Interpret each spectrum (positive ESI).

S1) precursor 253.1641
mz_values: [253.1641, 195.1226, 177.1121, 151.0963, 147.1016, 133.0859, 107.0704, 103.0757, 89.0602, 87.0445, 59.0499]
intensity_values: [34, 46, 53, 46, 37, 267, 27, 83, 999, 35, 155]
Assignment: Likely formula C11H24O6 ([M+H]+, ion C11H25O6+). Likely class: Organooxygen compounds. Confidence 1.00. Observed at 0.6 min.
Structure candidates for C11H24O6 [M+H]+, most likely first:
  CC(CO)OCCOCCOCCOCCO (in silico): 0.11
  other: 0.89
Peaks:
  59.0499: C3H7O+
  89.0602: C4H9O2+
  103.0757: C5H11O2+
  133.0859: C6H13O3+
  151.0963: C6H15O4+
  177.1121: C8H17O4+ loss of C3H8O2
  195.1226: C8H19O5+ loss of C3H6O
  253.1641: precursor

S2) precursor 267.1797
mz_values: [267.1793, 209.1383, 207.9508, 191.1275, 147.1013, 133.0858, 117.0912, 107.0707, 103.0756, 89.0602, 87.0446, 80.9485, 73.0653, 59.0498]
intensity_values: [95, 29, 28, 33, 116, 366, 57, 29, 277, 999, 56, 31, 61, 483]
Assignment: Likely formula C12H26O6 ([M+H]+, ion C12H27O6+). Confidence 1.00. Observed at 0.6 min.
Structure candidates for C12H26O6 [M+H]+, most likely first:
  CC(O)COCCOCCOCCOCC(C)O: 0.08
  CC(CO)OCCOCCOCCOC(C)CO: 0.05
  OCCCOCCOCCOCCOCCCO: 0.05
  CC(CO)OCC(C)OCCOCCOCCO (in silico): 0.04
  CC(O)COC(C)COCCOCCOCCO (in silico): 0.03
  other: 0.75
Peaks:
  59.0498: C3H7O+
  73.0653: C4H9O+
  87.0446: C4H7O2+
  89.0602: C4H9O2+
  103.0756: C5H11O2+
  117.0912: C6H13O2+
  133.0858: C6H13O3+
  147.1013: C7H15O3+
  267.1793: precursor

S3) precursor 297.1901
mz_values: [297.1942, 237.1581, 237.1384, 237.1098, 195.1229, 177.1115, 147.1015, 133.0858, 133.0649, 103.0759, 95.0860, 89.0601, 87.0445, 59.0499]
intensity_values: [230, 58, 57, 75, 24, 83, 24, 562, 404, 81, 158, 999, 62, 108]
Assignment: Likely formula C13H28O7 ([M+H]+, ion C13H29O7+). Confidence 0.96. Observed at 0.6 min.
Structure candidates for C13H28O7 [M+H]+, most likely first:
  hexaethylene glycol monomethyl ether, COCCOCCOCCOCCOCCOCCO: 0.19
  CC(CO)OCCOCCOCCOCCOCCO (in silico): 0.11
  OCCCOCCOCCOCCOCCOCCO: 0.10
  CC(O)COCCOCCOCCOCCOCCO: 0.09
  other: 0.51
Peaks:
  59.0499: C3H7O+
  87.0445: C4H7O2+
  89.0601: C4H9O2+
  95.0860: C7H11+
  103.0759: C5H11O2+
  133.0649: C9H9O+
  133.0858: C6H13O3+
  297.1942: precursor

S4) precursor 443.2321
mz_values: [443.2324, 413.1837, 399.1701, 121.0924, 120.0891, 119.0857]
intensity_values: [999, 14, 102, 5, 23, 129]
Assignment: The ion is C28H31N2O3+. Confidence 1.00. Observed at 0.7 min.
Peaks:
  119.0857: C9H11+
  399.1701: C25H23N2O3+ loss of C3H8
  443.2324: precursor

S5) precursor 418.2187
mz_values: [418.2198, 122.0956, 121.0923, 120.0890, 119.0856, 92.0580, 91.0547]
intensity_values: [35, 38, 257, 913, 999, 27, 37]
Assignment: Not annotated. Observed at 0.7 min.

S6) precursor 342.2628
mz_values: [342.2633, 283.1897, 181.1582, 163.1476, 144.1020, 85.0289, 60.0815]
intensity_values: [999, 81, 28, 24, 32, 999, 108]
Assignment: [M+H]+ of CAR 12:1, C19H35NO4 (rule-based lipid annotation). Observed at 0.8 min.
Peaks:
  60.0815: C3H10N+
  85.0289: C4H5O2+
  342.2633: precursor

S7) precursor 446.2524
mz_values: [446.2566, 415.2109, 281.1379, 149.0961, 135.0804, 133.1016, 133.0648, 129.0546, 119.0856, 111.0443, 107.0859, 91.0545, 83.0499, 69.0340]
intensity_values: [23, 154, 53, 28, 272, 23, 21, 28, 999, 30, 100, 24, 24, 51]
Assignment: Likely formula C25H32O6 ([M+NH4]+, ion C25H36NO6+). Confidence 0.90. Observed at 0.8 min.
Structure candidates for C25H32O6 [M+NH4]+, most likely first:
  Cc1ccc(C2OC(C(O)CO)C3OC(c4ccc(C)c(C)c4)OC(C)C3O2)cc1C: 0.13
  Cc1ccc(C2OC3COC(c4ccc(C(C)C)cc4)OC3C(C(O)CO)O2)cc1C: 0.09
  Cc1ccc(C2OCC3OC(c4ccc(C(C)C)cc4)OC(C(O)CO)C3O2)cc1C: 0.05
  other: 0.73
Peaks:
  69.0340: C4H5O+
  107.0859: C8H11+
  119.0856: C9H11+
  135.0804: C9H11O+
  281.1379: C15H21O5+
  415.2109: C24H31O6+ loss of CH5N
  446.2566: precursor

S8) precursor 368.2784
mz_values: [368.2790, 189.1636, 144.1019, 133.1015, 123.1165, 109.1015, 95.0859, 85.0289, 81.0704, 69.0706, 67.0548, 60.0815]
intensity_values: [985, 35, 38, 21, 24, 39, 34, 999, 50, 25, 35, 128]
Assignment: acylcarnitine; CAR 14:2; C21H37NO4; [M+H]+. The chain is known only by its carbons and double bonds. Observed at 0.8 min.
Peaks:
  60.0815: C3H10N+
  81.0704: C6H9+
  85.0289: C4H5O2+
  368.2790: precursor

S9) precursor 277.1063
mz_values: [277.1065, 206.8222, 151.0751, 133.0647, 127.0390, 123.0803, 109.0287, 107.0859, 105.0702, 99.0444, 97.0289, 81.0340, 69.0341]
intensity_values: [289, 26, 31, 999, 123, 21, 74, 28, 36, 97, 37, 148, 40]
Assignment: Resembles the [M+H-H2O]+ spectrum of 4,6-O-Benzylidene-D-glucopyranose (OC1OC2COC(c3ccccc3)OC2C(O)C1O, m/z 251.0914); the precursor differs by +C2H2. That gives C15H17O5+. The scaffold is a hypothesis. Observed at 0.8 min.
Peaks:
  69.0341: C4H5O+
  81.0340: C5H5O+
  97.0289: C5H5O2+
  99.0444: C5H7O2+
  105.0702: C8H9+
  109.0287: C6H5O2+
  127.0390: C6H7O3+
  133.0647: C9H9O+
  277.1065: precursor

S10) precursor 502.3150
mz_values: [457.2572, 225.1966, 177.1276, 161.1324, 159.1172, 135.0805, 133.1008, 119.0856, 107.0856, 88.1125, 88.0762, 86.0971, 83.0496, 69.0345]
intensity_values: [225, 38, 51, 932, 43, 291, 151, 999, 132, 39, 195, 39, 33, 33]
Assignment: The ion is C29H44NO6+. Confidence 0.96. Observed at 1.0 min.
Peaks:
  107.0856: C8H11+
  119.0856: C9H11+
  133.1008: C10H13+
  135.0805: C9H11O+
  159.1172: C12H15+
  161.1324: C12H17+
  177.1276: C12H17O+

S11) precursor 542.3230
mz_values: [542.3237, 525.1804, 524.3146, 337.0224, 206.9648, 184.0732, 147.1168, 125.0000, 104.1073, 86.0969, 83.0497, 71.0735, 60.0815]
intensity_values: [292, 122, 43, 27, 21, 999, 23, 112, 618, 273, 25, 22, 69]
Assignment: Lipid: LPC 20:5 (C28H48NO7P, [M+H]+). Double-bond position and branching are not determined. Observed at 1.0 min.
Peaks:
  60.0815: C3H10N+
  86.0969: C5H12N+
  104.1073: C5H14NO+
  125.0000: C2H6O4P+
  184.0732: C5H15NO4P+
  524.3146: C28H47NO6P+ loss of H2O
  542.3237: precursor

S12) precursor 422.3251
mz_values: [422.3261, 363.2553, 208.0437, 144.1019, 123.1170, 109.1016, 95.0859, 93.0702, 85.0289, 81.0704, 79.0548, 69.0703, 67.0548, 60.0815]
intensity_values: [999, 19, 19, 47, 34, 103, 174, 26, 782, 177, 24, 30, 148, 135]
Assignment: [M+H]+ of CAR 18:3, C25H43NO4 (rule-based lipid annotation). Observed at 1.0 min.
Peaks:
  60.0815: C3H10N+
  67.0548: C5H7+
  81.0704: C6H9+
  85.0289: C4H5O2+
  95.0859: C7H11+
  109.1016: C8H13+
  123.1170: C9H15+
  144.1019: C7H14NO2+
  422.3261: precursor

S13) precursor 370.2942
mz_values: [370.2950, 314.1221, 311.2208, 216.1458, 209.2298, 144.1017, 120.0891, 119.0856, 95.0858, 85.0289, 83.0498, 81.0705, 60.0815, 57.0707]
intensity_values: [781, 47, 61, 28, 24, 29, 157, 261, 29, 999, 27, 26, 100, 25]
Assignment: Lipid: CAR 14:1 (C21H39NO4, [M+H]+). Observed at 1.0 min.
Peaks:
  60.0815: C3H10N+
  85.0289: C4H5O2+
  119.0856: C9H11+
  370.2950: precursor

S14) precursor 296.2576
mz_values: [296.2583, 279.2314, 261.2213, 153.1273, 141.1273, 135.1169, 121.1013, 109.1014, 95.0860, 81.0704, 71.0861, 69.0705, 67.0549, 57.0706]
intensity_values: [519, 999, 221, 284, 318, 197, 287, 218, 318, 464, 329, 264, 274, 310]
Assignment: The ion is C18H34NO2+. Confidence 1.00. Observed at 1.0 min.
Peaks:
  57.0706: C4H9+
  67.0549: C5H7+
  69.0705: C5H9+
  71.0861: C5H11+
  81.0704: C6H9+
  95.0860: C7H11+
  109.1014: C8H13+
  121.1013: C9H13+
  135.1169: C10H15+
  141.1273: C9H17O+
  153.1273: C10H17O+
  261.2213: C18H29O+ loss of H2O + NH3
  279.2314: C18H31O2+ loss of NH3
  296.2583: precursor

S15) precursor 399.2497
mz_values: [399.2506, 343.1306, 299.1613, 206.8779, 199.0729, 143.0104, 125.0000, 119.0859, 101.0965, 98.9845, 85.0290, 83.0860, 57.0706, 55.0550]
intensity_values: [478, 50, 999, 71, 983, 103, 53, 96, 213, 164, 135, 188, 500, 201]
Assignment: C18H39O7P, seen as [M+H]+. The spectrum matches Tri(butoxyethyl)phosphate, CCCCOCCOP(=O)(OCCOCCCC)OCCOCCCC (MSI level 2). Regioisomers cannot be ruled out by MS2. Observed at 1.0 min.
Peaks:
  55.0550: C4H7+
  57.0706: C4H9+
  83.0860: C6H11+
  98.9845: H4O4P+
  101.0965: C6H13O+
  125.0000: C2H6O4P+
  143.0104: C2H8O5P+
  199.0729: C6H16O5P+
  299.1613: C12H28O6P+
  399.2506: precursor

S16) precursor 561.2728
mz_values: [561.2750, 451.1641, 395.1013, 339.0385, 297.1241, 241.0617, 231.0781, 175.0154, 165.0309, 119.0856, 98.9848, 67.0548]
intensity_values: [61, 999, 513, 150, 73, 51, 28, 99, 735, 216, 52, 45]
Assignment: Unassigned. Observed at 1.0 min.

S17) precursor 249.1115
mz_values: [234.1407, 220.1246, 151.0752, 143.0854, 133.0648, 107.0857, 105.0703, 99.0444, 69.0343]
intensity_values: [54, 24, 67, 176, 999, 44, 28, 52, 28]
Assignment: The ion is C14H17O4+. Confidence 1.00. Observed at 1.1 min.
Peaks:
  99.0444: C5H7O2+
  107.0857: C8H11+
  133.0648: C9H9O+
  143.0854: C11H11+
  151.0752: C9H11O2+ loss of C5H6O2

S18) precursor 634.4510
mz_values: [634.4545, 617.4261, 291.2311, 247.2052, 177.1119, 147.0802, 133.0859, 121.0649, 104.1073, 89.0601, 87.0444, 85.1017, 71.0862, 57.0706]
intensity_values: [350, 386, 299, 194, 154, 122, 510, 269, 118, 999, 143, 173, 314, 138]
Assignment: The ion is C33H64NO10+. Confidence 1.00. Observed at 1.2 min.
Peaks:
  57.0706: C4H9+
  71.0862: C5H11+
  85.1017: C6H13+
  87.0444: C4H7O2+
  89.0601: C4H9O2+
  121.0649: C8H9O+
  133.0859: C6H13O3+
  147.0802: C10H11O+
  177.1119: C8H17O4+
  617.4261: C33H61O10+ loss of NH3
  634.4545: precursor

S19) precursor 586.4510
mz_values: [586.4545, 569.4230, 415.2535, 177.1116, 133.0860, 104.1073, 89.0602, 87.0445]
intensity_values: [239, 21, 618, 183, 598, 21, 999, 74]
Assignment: Likely formula C29H60O10 ([M+NH4]+, ion C29H64NO10+). Likely class: Organooxygen compounds. Confidence 0.96. Observed at 1.2 min.
Structure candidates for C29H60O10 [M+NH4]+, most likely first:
  CCCCCCCCCCCOCCOCCOCCOCCOCCOCCOCCOCCOCCO: 0.17
  CCCCCCCCCC(C)OCCOCCOCCOCCOCCOCCOCCOCCOCCO (in silico): 0.05
  other: 0.78
Peaks:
  87.0445: C4H7O2+
  89.0602: C4H9O2+
  133.0860: C6H13O3+
  415.2535: C18H39O10+
  586.4545: precursor

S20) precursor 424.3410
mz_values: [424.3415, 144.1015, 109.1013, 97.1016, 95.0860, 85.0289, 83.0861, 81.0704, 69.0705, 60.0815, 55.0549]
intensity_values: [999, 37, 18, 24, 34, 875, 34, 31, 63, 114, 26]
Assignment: The ion is C25H46NO4+. Confidence 1.00. Observed at 1.2 min.
Peaks:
  60.0815: C3H10N+
  69.0705: C5H9+
  85.0289: C4H5O2+
  144.1015: C7H14NO2+
  424.3415: precursor

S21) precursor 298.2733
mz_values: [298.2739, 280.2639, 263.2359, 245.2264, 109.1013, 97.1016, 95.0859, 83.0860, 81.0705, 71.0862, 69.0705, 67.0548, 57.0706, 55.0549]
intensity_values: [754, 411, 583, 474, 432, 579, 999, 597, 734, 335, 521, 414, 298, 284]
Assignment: The ion is C18H36NO2+. Confidence 1.00. Observed at 1.2 min.
Peaks:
  55.0549: C4H7+
  57.0706: C4H9+
  67.0548: C5H7+
  69.0705: C5H9+
  71.0862: C5H11+
  81.0705: C6H9+
  83.0860: C6H11+
  95.0859: C7H11+
  97.1016: C7H13+
  109.1013: C8H13+
  245.2264: C18H29+ loss of 2 H2O + NH3
  280.2639: C18H34NO+ loss of H2O
  298.2739: precursor

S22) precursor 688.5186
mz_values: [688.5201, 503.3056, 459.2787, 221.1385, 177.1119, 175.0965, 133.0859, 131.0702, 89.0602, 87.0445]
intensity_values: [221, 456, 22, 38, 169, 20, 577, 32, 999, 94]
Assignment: Likely formula C34H70O12 ([M+NH4]+, ion C34H74NO12+). Confidence 0.89. Observed at 1.2 min.
Structure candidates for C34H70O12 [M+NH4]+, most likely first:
  CCCCCCCCCCCCOCCOCCOCCOCCOCCOCCOCCOCCOCCOCCOCCO: 0.36
  CCCCCCCCCCC(C)OCCOCCOCCOCCOCCOCCOCCOCCOCCOCCOCCO (in silico): 0.04
  other: 0.60
Peaks:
  87.0445: C4H7O2+
  89.0602: C4H9O2+
  133.0859: C6H13O3+
  177.1119: C8H17O4+
  503.3056: C22H47O12+
  688.5201: precursor

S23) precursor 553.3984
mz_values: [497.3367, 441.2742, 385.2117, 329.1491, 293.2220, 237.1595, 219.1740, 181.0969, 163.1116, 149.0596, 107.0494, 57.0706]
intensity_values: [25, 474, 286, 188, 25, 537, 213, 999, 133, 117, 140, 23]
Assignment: [M+H]+, C34H52N2O4, CC(C)(C)c1cc(CCC(=O)NNC(=O)CCc2cc(C(C)(C)C)c(O)c(C(C)(C)C)c2)cc(C(C)(C)C)c1O, Antioxidant 1024 [level 2] Regioisomers cannot be ruled out by MS2. Observed at 1.3 min.
Peaks:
  107.0494: C7H7O+ hydroxybenzyl
  149.0596: C9H9O2+
  163.1116: C11H15O+
  181.0969: C9H13N2O2+
  219.1740: C15H23O+ (piece *Cc1cc(C(C)(C)C)c(O)c(C(C)(C)C)c1)
  237.1595: C13H21N2O2+
  293.2220: C17H29N2O2+ (piece *NNC(=O)CCc1cc(C(C)(C)C)c(O)c(C(C)(C)C)c1)
  329.1491: C18H21N2O4+
  385.2117: C22H29N2O4+
  441.2742: C26H37N2O4+
  497.3367: C30H45N2O4+ loss of C4H8

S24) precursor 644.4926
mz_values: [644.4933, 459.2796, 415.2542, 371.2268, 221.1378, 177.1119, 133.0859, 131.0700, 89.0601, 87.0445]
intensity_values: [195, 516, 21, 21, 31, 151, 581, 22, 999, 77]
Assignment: Likely formula C32H66O11 ([M+NH4]+, ion C32H70NO11+). Confidence 0.90. Observed at 1.3 min.
Structure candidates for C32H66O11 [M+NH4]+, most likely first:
  CCCCCCCCCCCCOCCOCCOCCOCCOCCOCCOCCOCCOCCOCCO: 0.37
  CC(C)CC(C)CC(CC(C)C)OCCOCCOCCOCCOCCOCCOCCOCCOCCOCCO: 0.06
  CCCCCCCCCCC(C)OCCOCCOCCOCCOCCOCCOCCOCCOCCOCCO (in silico): 0.04
  other: 0.53
Peaks:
  87.0445: C4H7O2+
  89.0601: C4H9O2+
  133.0859: C6H13O3+
  177.1119: C8H17O4+
  459.2796: C20H43O11+
  644.4933: precursor

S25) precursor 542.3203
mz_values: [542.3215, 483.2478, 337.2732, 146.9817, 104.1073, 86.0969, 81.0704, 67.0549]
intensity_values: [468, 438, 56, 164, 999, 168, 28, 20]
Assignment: Likely formula C26H50NO7P ([M+Na]+, ion C26H50NNaO7P+). Likely class: Glycerophospholipids. Confidence 0.99. Observed at 1.3 min.
Peaks:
  86.0969: C5H12N+
  104.1073: C5H14NO+
  146.9817: C2H5NaO4P+
  483.2478: C23H41NaO7P+ loss of C3H9N
  542.3215: precursor

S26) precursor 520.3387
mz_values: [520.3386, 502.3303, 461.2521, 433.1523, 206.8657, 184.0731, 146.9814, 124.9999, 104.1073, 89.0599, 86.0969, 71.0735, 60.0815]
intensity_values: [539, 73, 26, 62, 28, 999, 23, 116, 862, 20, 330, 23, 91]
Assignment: Likely formula C26H50NO7P ([M+H]+, ion C26H51NO7P+). Confidence 0.97. Observed at 1.4 min.
Peaks:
  60.0815: C3H10N+
  86.0969: C5H12N+
  104.1073: C5H14NO+
  124.9999: C2H6O4P+
  184.0731: C5H15NO4P+
  502.3303: C26H49NO6P+ loss of H2O
  520.3386: precursor

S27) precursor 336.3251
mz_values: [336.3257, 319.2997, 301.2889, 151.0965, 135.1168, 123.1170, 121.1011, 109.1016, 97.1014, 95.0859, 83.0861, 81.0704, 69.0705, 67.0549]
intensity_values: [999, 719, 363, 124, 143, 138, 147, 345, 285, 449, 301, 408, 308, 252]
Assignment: The ion is C22H42NO+. Confidence 0.99. Observed at 1.5 min.
Peaks:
  67.0549: C5H7+
  69.0705: C5H9+
  81.0704: C6H9+
  83.0861: C6H11+
  95.0859: C7H11+
  97.1014: C7H13+
  109.1016: C8H13+
  121.1011: C9H13+
  123.1170: C9H15+
  135.1168: C10H15+
  301.2889: C22H37+ loss of H2O + NH3
  319.2997: C22H39O+ loss of NH3
  336.3257: precursor

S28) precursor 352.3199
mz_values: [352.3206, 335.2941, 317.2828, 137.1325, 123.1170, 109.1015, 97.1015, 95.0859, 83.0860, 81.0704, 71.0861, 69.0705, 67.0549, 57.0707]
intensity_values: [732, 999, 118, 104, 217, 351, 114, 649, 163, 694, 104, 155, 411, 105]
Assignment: The ion is C22H42NO2+. Confidence 1.00. Observed at 1.6 min.
Peaks:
  57.0707: C4H9+
  67.0549: C5H7+
  69.0705: C5H9+
  71.0861: C5H11+
  81.0704: C6H9+
  83.0860: C6H11+
  95.0859: C7H11+
  97.1015: C7H13+
  109.1015: C8H13+
  123.1170: C9H15+
  137.1325: C10H17+
  335.2941: C22H39O2+ loss of NH3
  352.3206: precursor

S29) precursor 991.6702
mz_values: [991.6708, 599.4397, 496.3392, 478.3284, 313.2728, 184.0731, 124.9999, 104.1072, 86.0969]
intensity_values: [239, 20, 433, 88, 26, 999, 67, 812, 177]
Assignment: The ion is C48H101N2O14P2+. Confidence 0.98. Observed at 1.6 min.
Peaks:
  86.0969: C5H12N+
  104.1072: C5H14NO+
  124.9999: C2H6O4P+
  184.0731: C5H15NO4P+
  478.3284: C24H49NO6P+
  991.6708: precursor

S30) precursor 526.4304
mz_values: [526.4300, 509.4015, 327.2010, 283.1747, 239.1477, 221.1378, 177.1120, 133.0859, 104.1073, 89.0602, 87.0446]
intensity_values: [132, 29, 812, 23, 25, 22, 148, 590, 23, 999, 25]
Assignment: Likely formula C27H56O8 ([M+NH4]+, ion C27H60NO8+). Likely class: Organooxygen compounds. Confidence 0.99. Observed at 1.6 min.
Structure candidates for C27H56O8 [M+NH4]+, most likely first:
  CCCCCCCCCCCCCOCCOCCOCCOCCOCCOCCOCCO: 0.19
  CCCCCCCCCCCC(C)OCCOCCOCCOCCOCCOCCOCCO (in silico): 0.10
  other: 0.71
Peaks:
  327.2010: C14H31O8+
  526.4300: precursor

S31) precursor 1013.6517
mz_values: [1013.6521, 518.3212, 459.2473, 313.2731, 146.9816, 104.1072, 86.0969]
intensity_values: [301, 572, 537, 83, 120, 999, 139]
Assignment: The ion is C48H100N2NaO14P2+. Confidence 0.99. Observed at 1.7 min.
Peaks:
  86.0969: C5H12N+
  104.1072: C5H14NO+
  146.9816: C2H5NaO4P+
  1013.6521: precursor

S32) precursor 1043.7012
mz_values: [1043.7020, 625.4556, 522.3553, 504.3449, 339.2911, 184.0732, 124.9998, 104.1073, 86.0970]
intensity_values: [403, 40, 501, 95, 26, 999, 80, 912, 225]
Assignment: The ion is C52H105N2O14P2+. Confidence 0.99. Observed at 1.7 min.
Peaks:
  86.0970: C5H12N+
  104.1073: C5H14NO+
  124.9998: C2H6O4P+
  184.0732: C5H15NO4P+
  504.3449: C26H51NO6P+
  1043.7020: precursor

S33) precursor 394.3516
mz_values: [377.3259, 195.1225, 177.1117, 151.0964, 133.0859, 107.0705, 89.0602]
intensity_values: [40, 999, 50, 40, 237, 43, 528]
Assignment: Likely formula C21H44O5 ([M+NH4]+, ion C21H48NO5+). Confidence 0.98. Observed at 1.7 min.
Structure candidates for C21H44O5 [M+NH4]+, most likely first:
  2-[2-[2-(2-tridecoxyethoxy)ethoxy]ethoxy]ethanol, CCCCCCCCCCCCCOCCOCCOCCOCCO: 0.13
  2-[2-[2-(2-tridecan-7-yloxyethoxy)ethoxy]ethoxy]ethanol, CCCCCCC(CCCCCC)OCCOCCOCCOCCO: 0.06
  CCCCCCCCCCCC(C)OCCOCCOCCOCCO (in silico): 0.04
  other: 0.77
Peaks:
  107.0705: C4H11O3+
  151.0964: C6H15O4+
  195.1225: C8H19O5+
  377.3259: C21H45O5+ loss of NH3

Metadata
Organism: Homo sapiens
Mass spectrometer: Q-Exactive HF
Study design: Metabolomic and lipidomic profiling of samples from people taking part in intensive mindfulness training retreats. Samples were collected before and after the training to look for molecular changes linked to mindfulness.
Treatment: after mindfulness training
Time: after training
Dataset: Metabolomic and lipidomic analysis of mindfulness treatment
